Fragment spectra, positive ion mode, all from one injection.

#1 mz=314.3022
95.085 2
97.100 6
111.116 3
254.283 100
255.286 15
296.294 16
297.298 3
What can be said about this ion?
Ion C19H40NO2+, likely [M+H]+ of C19H39NO2; structure open. Likely class: Carboxylic acids and derivatives. Observed at 12.4 min.
Annotated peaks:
- 97.100: C7H13+
- 254.283: C17H36N+ (C2H4O2 lost)
- 296.294: C19H38NO+ (H2O lost)
Possible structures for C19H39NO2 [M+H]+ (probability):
- CCCCCCCCCCCCCCC(O)C(C)NC(C)=O (in silico) (10%)
- other (90%)

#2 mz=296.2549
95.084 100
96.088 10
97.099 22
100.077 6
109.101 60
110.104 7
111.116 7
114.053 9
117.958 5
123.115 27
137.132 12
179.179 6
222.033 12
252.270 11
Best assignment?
Ion formula probably C18H34NO2+. Observed at 12.6 min.
Annotated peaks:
- 95.084: C7H11+
- 97.099: C7H13+
- 100.077: C5H10NO+
- 109.101: C8H13+
- 111.116: C8H15+
- 114.053: C5H8NO2+
- 123.115: C9H15+
- 137.132: C10H17+
- 179.179: C13H23+
- 252.270: C17H34N+ (CO2 lost)

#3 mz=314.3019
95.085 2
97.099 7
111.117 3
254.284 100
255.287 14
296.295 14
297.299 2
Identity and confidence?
Ion C19H40NO2+, likely [M+H]+ of C19H39NO2; structure open. Likely class: Carboxylic acids and derivatives. Observed at 12.4 min.
Annotated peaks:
- 97.099: C7H13+
- 254.284: C17H36N+ (C2H4O2 lost)
- 296.295: C19H38NO+ (H2O lost)
Possible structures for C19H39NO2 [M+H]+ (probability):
- CCCCCCCCCCCCCCC(O)C(C)NC(C)=O (in silico) (10%)
- other (90%)

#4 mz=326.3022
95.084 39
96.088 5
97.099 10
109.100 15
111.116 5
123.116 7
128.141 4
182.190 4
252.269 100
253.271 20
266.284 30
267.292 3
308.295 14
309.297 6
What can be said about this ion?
Composition C20H40NO2+; not identified further. Observed at 11.9 min.
Annotated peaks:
- 95.084: C7H11+
- 97.099: C7H13+
- 109.100: C8H13+
- 111.116: C8H15+
- 123.116: C9H15+
- 182.190: C12H24N+
- 252.269: C17H34N+ (C3H6O2 lost)
- 266.284: C18H36N+ (C2H4O2 lost)
- 308.295: C20H38NO+ (H2O lost)

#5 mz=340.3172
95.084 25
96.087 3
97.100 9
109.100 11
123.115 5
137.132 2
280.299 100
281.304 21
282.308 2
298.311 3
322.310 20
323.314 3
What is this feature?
Ion C21H42NO2+, likely [M+H]+ of C21H41NO2; structure open. Observed at 12.6 min.
Annotated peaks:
- 95.084: C7H11+
- 97.100: C7H13+
- 109.100: C8H13+
- 123.115: C9H15+
- 280.299: C19H38N+ (C2H4O2 lost)
- 322.310: C21H40NO+ (H2O lost)

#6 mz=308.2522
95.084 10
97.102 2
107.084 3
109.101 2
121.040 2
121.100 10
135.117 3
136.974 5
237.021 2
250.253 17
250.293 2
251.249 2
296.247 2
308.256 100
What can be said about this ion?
Ion C17H35NNaO2+, likely [M+Na]+ of C17H35NO2; structure open. Another ion of the same compound would help confirm this. Observed at 11.2 min.
Annotated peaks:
- 95.084: C7H11+
- 97.102: C7H13+
- 109.101: C8H13+
- 121.100: C9H13+
- 135.117: C10H15+
- 250.253: C17H32N+ (H3NaO2 lost)
- 308.256: precursor

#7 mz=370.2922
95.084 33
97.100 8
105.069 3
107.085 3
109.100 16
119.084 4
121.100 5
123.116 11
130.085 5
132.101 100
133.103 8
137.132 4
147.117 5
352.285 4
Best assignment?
Ion formula probably C21H40NO4+. Likely class: Carboxylic acids and derivatives. Observed at 10.7 min.
Annotated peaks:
- 95.084: C7H11+
- 97.100: C7H13+
- 109.100: C8H13+
- 119.084: C9H11+
- 121.100: C9H13+
- 123.116: C9H15+
- 130.085: C6H12NO2+
- 132.101: C6H14NO2+
- 147.117: C11H15+

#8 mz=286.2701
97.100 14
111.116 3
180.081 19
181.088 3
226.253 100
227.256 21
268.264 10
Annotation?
Ion C17H36NO2+, likely [M+H]+ of C17H35NO2; structure open. Observed at 11.1 min.
Annotated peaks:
- 97.100: C7H13+
- 226.253: C15H32N+ (C2H4O2 lost)
- 268.264: C17H34NO+ (H2O lost)

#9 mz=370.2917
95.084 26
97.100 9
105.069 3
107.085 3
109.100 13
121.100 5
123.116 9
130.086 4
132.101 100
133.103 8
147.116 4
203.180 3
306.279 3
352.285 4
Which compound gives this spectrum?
Ion formula probably C21H40NO4+. Likely class: Carboxylic acids and derivatives. Observed at 10.7 min.
Annotated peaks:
- 95.084: C7H11+
- 97.100: C7H13+
- 109.100: C8H13+
- 121.100: C9H13+
- 123.116: C9H15+
- 130.086: C6H12NO2+
- 132.101: C6H14NO2+
- 147.116: C11H15+

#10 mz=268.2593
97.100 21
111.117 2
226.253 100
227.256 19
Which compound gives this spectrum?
Composition C17H34NO+; not identified further. Observed at 11.2 min.
Annotated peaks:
- 97.100: C7H13+
- 226.253: C15H32N+ (C2H2O lost)
Possible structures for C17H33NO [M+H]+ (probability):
- CCCCC=CCCCCCCCCCNC(C)=O (in silico) (17%)
- other (83%)

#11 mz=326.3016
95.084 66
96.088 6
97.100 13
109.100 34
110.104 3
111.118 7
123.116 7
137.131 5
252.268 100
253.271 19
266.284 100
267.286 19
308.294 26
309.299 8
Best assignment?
Ion formula probably C20H40NO2+. Observed at 11.9 min.
Annotated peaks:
- 95.084: C7H11+
- 97.100: C7H13+
- 109.100: C8H13+
- 111.118: C8H15+
- 123.116: C9H15+
- 137.131: C10H17+
- 252.268: C17H34N+ (C3H6O2 lost)
- 266.284: C18H36N+ (C2H4O2 lost)
- 308.294: C20H38NO+ (H2O lost)

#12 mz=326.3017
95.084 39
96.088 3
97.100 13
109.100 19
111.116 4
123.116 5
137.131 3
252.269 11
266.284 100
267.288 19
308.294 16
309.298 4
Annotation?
Ion formula probably C20H40NO2+. Observed at 11.9 min.
Annotated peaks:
- 95.084: C7H11+
- 97.100: C7H13+
- 109.100: C8H13+
- 111.116: C8H15+
- 123.116: C9H15+
- 252.269: C17H34N+ (C3H6O2 lost)
- 266.284: C18H36N+ (C2H4O2 lost)
- 308.294: C20H38NO+ (H2O lost)

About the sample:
Sample origin: Photorhabdus or Xenorhabdus
Acquired on: impact
Preparation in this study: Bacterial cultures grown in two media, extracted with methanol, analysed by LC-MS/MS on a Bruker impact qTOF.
Extract: methanol
Material: bacterial culture extract
Method: Bruker impact qTOF LC-MS/MS
Study: PhotoXeno Thai screen
